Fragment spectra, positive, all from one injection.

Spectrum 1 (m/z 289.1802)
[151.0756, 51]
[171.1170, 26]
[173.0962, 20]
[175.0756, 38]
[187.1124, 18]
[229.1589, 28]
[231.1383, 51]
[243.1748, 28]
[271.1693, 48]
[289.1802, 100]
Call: Composition C18H25O3+; not identified further. Possibly formed in the source. Retention time: 566 s.
Peak assignments: 289.1802 precursor; 271.1693 C18H23O2+; 243.1748 C17H23O+; 231.1383 C15H19O2+; 229.1589 C16H21O+; 187.1124 C13H15O+; 175.0756 C11H11O2+; 173.0962 C12H13O+; 171.1170 C13H15+; 151.0756 C9H11O2+

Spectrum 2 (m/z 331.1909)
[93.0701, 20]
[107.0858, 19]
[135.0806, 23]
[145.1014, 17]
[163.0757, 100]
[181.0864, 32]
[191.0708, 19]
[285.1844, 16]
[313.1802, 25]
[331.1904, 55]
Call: Composition C20H27O4+; not identified further. Retention time: 567 s.
Peak assignments: 331.1904 precursor; 313.1802 C20H25O3+; 191.0708 C11H11O3+; 181.0864 C10H13O3+; 163.0757 C10H11O2+; 145.1014 C11H13+; 135.0806 C9H11O+; 107.0858 C8H11+; 93.0701 C7H9+

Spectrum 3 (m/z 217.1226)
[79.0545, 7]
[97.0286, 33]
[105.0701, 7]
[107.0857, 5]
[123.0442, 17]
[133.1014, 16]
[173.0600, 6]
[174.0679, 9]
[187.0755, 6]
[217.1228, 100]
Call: Composition C14H17O2+; not identified further. Retention time: 570 s.
Peak assignments: 217.1228 precursor; 187.0755 C12H11O2+; 174.0679 C11H10O2+•; 173.0600 C11H9O2+; 133.1014 C10H13+; 123.0442 C7H7O2+; 107.0857 C8H11+; 105.0701 C8H9+; 97.0286 C5H5O2+; 79.0545 C6H7+

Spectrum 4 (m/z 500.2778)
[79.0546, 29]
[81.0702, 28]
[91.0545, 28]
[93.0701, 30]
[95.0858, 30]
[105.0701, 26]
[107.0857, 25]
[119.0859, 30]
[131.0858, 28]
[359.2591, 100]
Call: LPE 20:5, C25H42NO7P, [M+H]+; lysophosphatidylethanolamine by its class-specific fragments. Retention time: 575 s.
Peak assignments: 359.2591 C23H35O3+; 131.0858 C10H11+; 119.0859 C9H11+; 107.0857 C8H11+; 105.0701 C8H9+; 95.0858 C7H11+; 93.0701 C7H9+; 91.0545 C7H7+; 81.0702 C6H9+; 79.0546 C6H7+

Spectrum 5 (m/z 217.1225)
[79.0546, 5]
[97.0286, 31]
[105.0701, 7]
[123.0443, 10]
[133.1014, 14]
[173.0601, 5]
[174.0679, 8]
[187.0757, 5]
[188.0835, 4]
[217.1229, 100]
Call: Composition C14H17O2+; not identified further. Retention time: 576 s.
Peak assignments: 217.1229 precursor; 188.0835 C12H12O2+•; 187.0757 C12H11O2+; 174.0679 C11H10O2+•; 173.0601 C11H9O2+; 133.1014 C10H13+; 123.0443 C7H7O2+; 105.0701 C8H9+; 97.0286 C5H5O2+; 79.0546 C6H7+

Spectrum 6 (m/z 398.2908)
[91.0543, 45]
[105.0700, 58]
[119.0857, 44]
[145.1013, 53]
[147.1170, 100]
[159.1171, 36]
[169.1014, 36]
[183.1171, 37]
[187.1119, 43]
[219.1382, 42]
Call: C22H40NO5+; most likely C22H36O5 as [M+NH4]+. No structure assigned. Retention time: 578 s.
Peak assignments: 187.1119 C13H15O+; 183.1171 C14H15+; 169.1014 C13H13+; 159.1171 C12H15+; 147.1170 C11H15+; 145.1013 C11H13+; 119.0857 C9H11+; 105.0700 C8H9+; 91.0543 C7H7+

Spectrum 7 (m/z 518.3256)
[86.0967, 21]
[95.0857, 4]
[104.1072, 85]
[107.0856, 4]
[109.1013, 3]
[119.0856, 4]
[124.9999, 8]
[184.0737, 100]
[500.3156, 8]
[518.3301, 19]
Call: Fragments are those of a lysophosphatidylcholine. Mass fits LPC 18:3, C26H48NO7P, as [M+H]+. Retention time: 580 s.
Peak assignments: 518.3301 precursor; 500.3156 C26H47NO6P+; 184.0737 C5H15NO4P+; 124.9999 C2H6O4P+; 119.0856 C9H11+; 104.1072 C5H14NO+; 86.0967 C5H12N+

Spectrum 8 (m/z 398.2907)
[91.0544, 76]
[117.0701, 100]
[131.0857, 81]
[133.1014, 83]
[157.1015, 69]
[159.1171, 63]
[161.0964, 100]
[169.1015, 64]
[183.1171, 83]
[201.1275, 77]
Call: Composition C22H40NO5+; not identified further. Retention time: 584 s.
Peak assignments: 201.1275 C14H17O+; 183.1171 C14H15+; 169.1015 C13H13+; 161.0964 C11H13O+; 159.1171 C12H15+; 157.1015 C12H13+; 133.1014 C10H13+; 131.0857 C10H11+; 117.0701 C9H9+; 91.0544 C7H7+

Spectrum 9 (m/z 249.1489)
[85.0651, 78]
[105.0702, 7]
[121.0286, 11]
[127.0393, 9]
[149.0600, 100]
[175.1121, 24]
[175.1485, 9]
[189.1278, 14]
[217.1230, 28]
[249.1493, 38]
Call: Composition C15H21O3+; not identified further. Retention time: 585 s.
Peak assignments: 249.1493 precursor; 217.1230 C14H17O2+; 189.1278 C13H17O+; 175.1485 C13H19+; 175.1121 C12H15O+; 149.0600 C9H9O2+; 127.0393 C6H7O3+; 121.0286 C7H5O2+; 105.0702 C8H9+; 85.0651 C5H9O+

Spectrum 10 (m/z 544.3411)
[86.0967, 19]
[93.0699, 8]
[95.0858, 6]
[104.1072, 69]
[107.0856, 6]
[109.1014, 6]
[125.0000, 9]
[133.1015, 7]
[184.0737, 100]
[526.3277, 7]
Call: lysophosphatidylcholine; LPC 20:4; C28H50NO7P; [M+H]+. The chain is known only by its carbons and double bonds. Retention time: 593 s.
Peak assignments: 184.0737 C5H15NO4P+; 133.1015 C10H13+; 125.0000 C2H6O4P+; 109.1014 C8H13+; 107.0856 C8H11+; 104.1072 C5H14NO+; 95.0858 C7H11+; 93.0699 C7H9+; 86.0967 C5H12N+

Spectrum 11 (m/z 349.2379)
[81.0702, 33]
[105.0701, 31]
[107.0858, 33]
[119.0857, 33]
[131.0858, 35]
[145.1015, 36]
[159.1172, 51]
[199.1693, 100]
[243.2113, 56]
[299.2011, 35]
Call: Composition C21H33O4+; not identified further. Retention time: 596 s.
Peak assignments: 299.2011 C20H27O2+; 243.2113 C18H27+; 199.1693 C12H23O2+; 159.1172 C12H15+; 145.1015 C11H13+; 131.0858 C10H11+; 119.0857 C9H11+; 107.0858 C8H11+; 105.0701 C8H9+; 81.0702 C6H9+

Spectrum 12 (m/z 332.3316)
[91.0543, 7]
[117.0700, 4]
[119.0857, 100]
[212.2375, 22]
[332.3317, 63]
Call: Composition C23H42N+; not identified further. Retention time: 597 s.
Peak assignments: 332.3317 precursor; 212.2375 C14H30N+; 119.0857 C9H11+; 91.0543 C7H7+

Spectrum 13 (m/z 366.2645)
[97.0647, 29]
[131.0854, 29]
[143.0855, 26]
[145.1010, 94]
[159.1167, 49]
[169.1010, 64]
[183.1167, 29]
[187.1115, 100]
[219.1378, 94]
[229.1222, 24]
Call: Composition C21H36NO4+; not identified further. Retention time: 597 s.
Peak assignments: 219.1378 C14H19O2+; 187.1115 C13H15O+; 183.1167 C14H15+; 169.1010 C13H13+; 159.1167 C12H15+; 145.1010 C11H13+; 143.0855 C11H11+; 131.0854 C10H11+; 97.0647 C6H9O+

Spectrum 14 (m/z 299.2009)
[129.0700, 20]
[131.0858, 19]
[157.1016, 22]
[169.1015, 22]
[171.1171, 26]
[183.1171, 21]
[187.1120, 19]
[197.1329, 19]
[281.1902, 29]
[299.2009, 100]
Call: Composition C20H27O2+; not identified further. Retention time: 599 s.
Peak assignments: 299.2009 precursor; 281.1902 C20H25O+; 197.1329 C15H17+; 187.1120 C13H15O+; 183.1171 C14H15+; 171.1171 C13H15+; 169.1015 C13H13+; 157.1016 C12H13+; 131.0858 C10H11+; 129.0700 C10H9+

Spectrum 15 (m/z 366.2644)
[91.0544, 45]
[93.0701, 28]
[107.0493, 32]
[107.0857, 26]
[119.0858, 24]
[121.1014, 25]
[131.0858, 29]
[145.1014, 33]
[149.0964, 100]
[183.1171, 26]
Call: C21H36NO4+; most likely C21H32O4 as [M+NH4]+. No structure assigned. Retention time: 604 s.
Peak assignments: 183.1171 C14H15+; 149.0964 C10H13O+; 145.1014 C11H13+; 131.0858 C10H11+; 121.1014 C9H13+; 119.0858 C9H11+; 107.0857 C8H11+; 107.0493 C7H7O+; 93.0701 C7H9+; 91.0544 C7H7+

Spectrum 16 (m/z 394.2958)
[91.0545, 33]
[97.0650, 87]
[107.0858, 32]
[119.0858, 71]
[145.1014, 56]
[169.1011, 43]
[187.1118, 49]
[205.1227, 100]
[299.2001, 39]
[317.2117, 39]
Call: Best ion formula, uncertain: C23H40NO4+. Retention time: 605 s.
Peak assignments: 317.2117 C20H29O3+; 299.2001 C20H27O2+; 205.1227 C13H17O2+; 187.1118 C13H15O+; 169.1011 C13H13+; 145.1014 C11H13+; 119.0858 C9H11+; 107.0858 C8H11+; 97.0650 C6H9O+; 91.0545 C7H7+

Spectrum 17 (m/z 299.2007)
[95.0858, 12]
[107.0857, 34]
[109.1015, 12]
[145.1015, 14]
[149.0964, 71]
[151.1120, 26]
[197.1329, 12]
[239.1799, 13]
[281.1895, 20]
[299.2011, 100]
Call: Composition C20H27O2+; not identified further. Retention time: 608 s.
Peak assignments: 299.2011 precursor; 281.1895 C20H25O+; 239.1799 C18H23+; 197.1329 C15H17+; 151.1120 C10H15O+; 149.0964 C10H13O+; 145.1015 C11H13+; 109.1015 C8H13+; 107.0857 C8H11+; 95.0858 C7H11+

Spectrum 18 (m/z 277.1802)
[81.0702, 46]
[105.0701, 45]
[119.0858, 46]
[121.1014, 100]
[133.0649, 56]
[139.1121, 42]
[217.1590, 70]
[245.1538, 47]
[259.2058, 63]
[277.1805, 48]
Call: Composition C17H25O3+; not identified further. Retention time: 615 s.
Peak assignments: 277.1805 precursor; 245.1538 C16H21O2+; 217.1590 C15H21O+; 139.1121 C9H15O+; 133.0649 C9H9O+; 121.1014 C9H13+; 119.0858 C9H11+; 105.0701 C8H9+; 81.0702 C6H9+

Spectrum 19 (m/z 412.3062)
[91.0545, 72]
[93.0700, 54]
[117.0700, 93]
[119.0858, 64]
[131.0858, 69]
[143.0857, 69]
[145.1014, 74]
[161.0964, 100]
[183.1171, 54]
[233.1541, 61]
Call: C23H42NO5+; most likely C23H38O5 as [M+NH4]+. No structure assigned. Retention time: 617 s.
Peak assignments: 183.1171 C14H15+; 161.0964 C11H13O+; 145.1014 C11H13+; 143.0857 C11H11+; 131.0858 C10H11+; 119.0858 C9H11+; 117.0700 C9H9+; 93.0700 C7H9+; 91.0545 C7H7+

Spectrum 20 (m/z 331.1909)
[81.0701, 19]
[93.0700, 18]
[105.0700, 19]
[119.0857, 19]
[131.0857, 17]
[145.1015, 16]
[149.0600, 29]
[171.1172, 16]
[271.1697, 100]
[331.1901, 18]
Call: C20H27O4+; most likely C20H26O4 as [M+H]+. No structure assigned. Retention time: 618 s.
Peak assignments: 331.1901 precursor; 271.1697 C18H23O2+; 171.1172 C13H15+; 149.0600 C9H9O2+; 145.1015 C11H13+; 131.0857 C10H11+; 119.0857 C9H11+; 105.0700 C8H9+; 93.0700 C7H9+; 81.0701 C6H9+

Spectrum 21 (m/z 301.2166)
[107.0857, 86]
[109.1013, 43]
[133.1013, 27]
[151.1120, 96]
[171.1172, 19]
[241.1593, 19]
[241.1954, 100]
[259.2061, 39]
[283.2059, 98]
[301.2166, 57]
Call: Composition C20H29O2+; not identified further. Retention time: 619 s.
Peak assignments: 301.2166 precursor; 283.2059 C20H27O+; 259.2061 C18H27O+; 241.1954 C18H25+; 241.1593 C17H21O+; 171.1172 C13H15+; 151.1120 C10H15O+; 133.1013 C10H13+; 109.1013 C8H13+; 107.0857 C8H11+

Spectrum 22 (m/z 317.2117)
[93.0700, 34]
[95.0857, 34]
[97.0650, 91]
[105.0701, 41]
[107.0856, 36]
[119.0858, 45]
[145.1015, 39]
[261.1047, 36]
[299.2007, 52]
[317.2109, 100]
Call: Composition C20H29O3+; not identified further. Retention time: 620 s.
Peak assignments: 317.2109 precursor; 299.2007 C20H27O2+; 145.1015 C11H13+; 119.0858 C9H11+; 107.0856 C8H11+; 105.0701 C8H9+; 97.0650 C6H9O+; 95.0857 C7H11+; 93.0700 C7H9+
Candidates for C20H28O3 [M+H]+, with the chance of each: Gestronol, CC(=O)C1(O)CCC2C3CCC4=CC(=O)CCC4C3CCC21C, p=12%; CCC=CC=COC=CC=CCC=CCC=CCCCC(=O)O, p=4%; not listed, p=84%

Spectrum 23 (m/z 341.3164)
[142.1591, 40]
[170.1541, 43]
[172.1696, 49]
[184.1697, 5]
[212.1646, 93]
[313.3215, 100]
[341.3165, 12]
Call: Composition C20H41N2O2+; not identified further. Retention time: 621 s.
Peak assignments: 341.3165 precursor; 313.3215 C19H41N2O+; 212.1646 C12H22NO2+; 184.1697 C11H22NO+; 172.1696 C10H22NO+; 170.1541 C10H20NO+; 142.1591 C9H20N+

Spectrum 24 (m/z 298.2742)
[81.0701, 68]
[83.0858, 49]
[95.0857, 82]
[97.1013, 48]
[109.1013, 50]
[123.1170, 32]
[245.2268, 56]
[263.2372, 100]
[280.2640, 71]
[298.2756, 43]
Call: Composition C18H36NO2+; not identified further. Retention time: 623 s.
Peak assignments: 298.2756 precursor; 280.2640 C18H34NO+; 263.2372 C18H31O+; 245.2268 C18H29+; 123.1170 C9H15+; 109.1013 C8H13+; 97.1013 C7H13+; 95.0857 C7H11+; 83.0858 C6H11+; 81.0701 C6H9+

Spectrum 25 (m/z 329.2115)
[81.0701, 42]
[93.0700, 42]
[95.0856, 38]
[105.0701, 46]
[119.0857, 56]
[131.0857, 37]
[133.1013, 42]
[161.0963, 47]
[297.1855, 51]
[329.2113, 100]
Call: Composition C21H29O3+; not identified further. Retention time: 625 s.
Peak assignments: 329.2113 precursor; 297.1855 C20H25O2+; 161.0963 C11H13O+; 133.1013 C10H13+; 131.0857 C10H11+; 119.0857 C9H11+; 105.0701 C8H9+; 95.0856 C7H11+; 93.0700 C7H9+; 81.0701 C6H9+

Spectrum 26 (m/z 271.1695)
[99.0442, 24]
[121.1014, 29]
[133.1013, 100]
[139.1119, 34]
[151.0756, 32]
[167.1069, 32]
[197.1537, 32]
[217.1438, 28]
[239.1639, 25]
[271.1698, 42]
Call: Composition C18H23O2+; not identified further. Retention time: 629 s.
Peak assignments: 271.1698 precursor; 167.1069 C10H15O2+; 151.0756 C9H11O2+; 139.1119 C9H15O+; 133.1013 C10H13+; 121.1014 C9H13+; 99.0442 C5H7O2+

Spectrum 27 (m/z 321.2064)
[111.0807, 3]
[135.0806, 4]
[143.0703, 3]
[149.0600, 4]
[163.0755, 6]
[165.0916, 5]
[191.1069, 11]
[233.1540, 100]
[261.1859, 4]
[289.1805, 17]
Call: Composition C19H29O4+; not identified further. Retention time: 634 s.
Peak assignments: 289.1805 C18H25O3+; 233.1540 C15H21O2+; 191.1069 C12H15O2+; 165.0916 C10H13O2+; 163.0755 C10H11O2+; 149.0600 C9H9O2+

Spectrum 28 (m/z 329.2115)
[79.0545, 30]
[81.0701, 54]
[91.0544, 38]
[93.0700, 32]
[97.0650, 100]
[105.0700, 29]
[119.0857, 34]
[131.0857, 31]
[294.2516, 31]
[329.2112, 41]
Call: Composition C21H29O3+; not identified further. Retention time: 638 s.
Peak assignments: 329.2112 precursor; 131.0857 C10H11+; 119.0857 C9H11+; 105.0700 C8H9+; 97.0650 C6H9O+; 93.0700 C7H9+; 91.0544 C7H7+; 81.0701 C6H9+; 79.0545 C6H7+

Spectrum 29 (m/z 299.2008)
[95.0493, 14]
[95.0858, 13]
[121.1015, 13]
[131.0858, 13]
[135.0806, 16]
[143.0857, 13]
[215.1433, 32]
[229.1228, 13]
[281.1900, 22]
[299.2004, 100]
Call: Composition C20H27O2+; not identified further. Retention time: 638 s.
Peak assignments: 299.2004 precursor; 281.1900 C20H25O+; 229.1228 C15H17O2+; 215.1433 C15H19O+; 143.0857 C11H11+; 135.0806 C9H11O+; 131.0858 C10H11+; 121.1015 C9H13+; 95.0858 C7H11+; 95.0493 C6H7O+

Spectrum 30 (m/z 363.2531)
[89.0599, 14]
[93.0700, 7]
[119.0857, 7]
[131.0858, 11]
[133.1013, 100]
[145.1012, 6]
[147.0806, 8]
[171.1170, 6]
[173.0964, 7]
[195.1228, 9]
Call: C22H35O4+; most likely C22H34O4 as [M+H]+. No structure assigned. Retention time: 644 s.
Peak assignments: 173.0964 C12H13O+; 171.1170 C13H15+; 147.0806 C10H11O+; 145.1012 C11H13+; 133.1013 C10H13+; 131.0858 C10H11+; 119.0857 C9H11+; 93.0700 C7H9+

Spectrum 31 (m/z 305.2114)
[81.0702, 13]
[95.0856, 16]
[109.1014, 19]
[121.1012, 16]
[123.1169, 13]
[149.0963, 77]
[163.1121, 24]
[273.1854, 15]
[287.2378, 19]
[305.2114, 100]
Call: Composition C19H29O3+; not identified further. Retention time: 645 s.
Peak assignments: 305.2114 precursor; 273.1854 C18H25O2+; 163.1121 C11H15O+; 149.0963 C10H13O+; 123.1169 C9H15+; 121.1012 C9H13+; 109.1014 C8H13+; 95.0856 C7H11+; 81.0702 C6H9+

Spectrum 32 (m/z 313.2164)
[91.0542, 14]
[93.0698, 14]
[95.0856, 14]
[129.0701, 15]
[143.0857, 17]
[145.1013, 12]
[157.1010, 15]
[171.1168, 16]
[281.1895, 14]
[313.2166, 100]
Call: Composition C21H29O2+; not identified further. Retention time: 650 s.
Peak assignments: 313.2166 precursor; 281.1895 C20H25O+; 171.1168 C13H15+; 157.1010 C12H13+; 145.1013 C11H13+; 143.0857 C11H11+; 129.0701 C10H9+; 95.0856 C7H11+; 93.0698 C7H9+; 91.0542 C7H7+

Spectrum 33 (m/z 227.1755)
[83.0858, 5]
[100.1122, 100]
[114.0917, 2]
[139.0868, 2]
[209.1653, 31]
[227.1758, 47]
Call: Composition C12H23N2O2+; not identified further. Retention time: 653 s.
Peak assignments: 227.1758 precursor; 209.1653 C12H21N2O+; 100.1122 C6H14N+; 83.0858 C6H11+

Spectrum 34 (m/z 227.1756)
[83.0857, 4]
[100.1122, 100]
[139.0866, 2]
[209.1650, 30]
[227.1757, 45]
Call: Composition C12H23N2O2+; not identified further. Retention time: 662 s.
Peak assignments: 227.1757 precursor; 209.1650 C12H21N2O+; 100.1122 C6H14N+; 83.0857 C6H11+

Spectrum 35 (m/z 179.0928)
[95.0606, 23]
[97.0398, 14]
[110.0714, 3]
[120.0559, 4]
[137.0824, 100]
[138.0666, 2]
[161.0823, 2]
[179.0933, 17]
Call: Composition C8H11N4O+; not identified further. Retention time: 663 s.
Peak assignments: 179.0933 precursor; 137.0824 C6H9N4+; 97.0398 C4H5N2O+; 95.0606 C5H7N2+

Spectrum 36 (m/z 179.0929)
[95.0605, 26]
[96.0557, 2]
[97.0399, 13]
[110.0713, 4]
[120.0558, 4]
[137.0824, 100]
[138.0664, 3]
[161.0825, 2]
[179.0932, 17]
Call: Composition C8H11N4O+; not identified further. Retention time: 669 s.
Peak assignments: 179.0932 precursor; 137.0824 C6H9N4+; 120.0558 C6H6N3+; 97.0399 C4H5N2O+; 95.0605 C5H7N2+

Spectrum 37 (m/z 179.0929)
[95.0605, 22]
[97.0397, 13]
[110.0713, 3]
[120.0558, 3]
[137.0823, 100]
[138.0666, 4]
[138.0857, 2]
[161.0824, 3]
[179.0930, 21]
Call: Composition C8H11N4O+; not identified further. Retention time: 674 s.
Peak assignments: 179.0930 precursor; 137.0823 C6H9N4+; 97.0397 C4H5N2O+; 95.0605 C5H7N2+

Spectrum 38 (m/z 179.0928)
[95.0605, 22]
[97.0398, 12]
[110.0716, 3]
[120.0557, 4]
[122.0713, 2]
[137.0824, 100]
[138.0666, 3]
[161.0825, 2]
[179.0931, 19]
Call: Composition C8H11N4O+; not identified further. Retention time: 680 s.
Peak assignments: 179.0931 precursor; 137.0824 C6H9N4+; 97.0398 C4H5N2O+; 95.0605 C5H7N2+

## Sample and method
Source given for the study: Ocean Environmental Samples
Acquired on: Q Exactive
Sample metadata: method: Q Exactive
Dataset: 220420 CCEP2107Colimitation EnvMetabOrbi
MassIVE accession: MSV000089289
